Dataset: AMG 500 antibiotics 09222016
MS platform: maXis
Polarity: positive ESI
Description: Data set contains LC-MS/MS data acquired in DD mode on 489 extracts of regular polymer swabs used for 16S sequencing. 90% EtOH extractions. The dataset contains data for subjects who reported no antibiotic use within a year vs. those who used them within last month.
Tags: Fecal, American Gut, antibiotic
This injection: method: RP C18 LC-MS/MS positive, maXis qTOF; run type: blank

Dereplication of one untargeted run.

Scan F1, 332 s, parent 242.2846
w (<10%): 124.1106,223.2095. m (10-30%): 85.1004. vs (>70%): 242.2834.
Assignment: Ion formula C16H36N+; adduct and structure open.
Peaks: m/z 85.1004 C6H13+; m/z 242.2834 C16H36N+ precursor

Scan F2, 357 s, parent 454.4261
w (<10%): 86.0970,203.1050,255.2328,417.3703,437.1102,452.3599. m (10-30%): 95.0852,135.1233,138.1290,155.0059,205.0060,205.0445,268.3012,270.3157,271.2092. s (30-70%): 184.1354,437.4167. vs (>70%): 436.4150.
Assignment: Ion formula C28H56NO3+; adduct and structure open.
Peaks: m/z 86.0970 C5H12N+; m/z 95.0852 C7H11+; m/z 255.2328 C16H31O2+; m/z 268.3012 C18H38N+; m/z 270.3157 C18H40N+; m/z 436.4150 C28H54NO2+

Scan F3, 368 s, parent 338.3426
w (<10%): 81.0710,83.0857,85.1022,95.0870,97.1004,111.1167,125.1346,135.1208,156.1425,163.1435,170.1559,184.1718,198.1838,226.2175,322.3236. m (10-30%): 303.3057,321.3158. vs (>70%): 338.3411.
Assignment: Likely formula C22H43NO ([M+H]+, ion C22H44NO+). Likely class: Fatty Acyls.
Peaks: m/z 83.0857 C6H11+; m/z 97.1004 C7H13+; m/z 111.1167 C8H15+; m/z 198.1838 C12H24NO+; m/z 226.2175 C14H28NO+; m/z 303.3057 C22H39+; m/z 321.3158 C22H41O+; m/z 338.3411 C22H44NO+ precursor
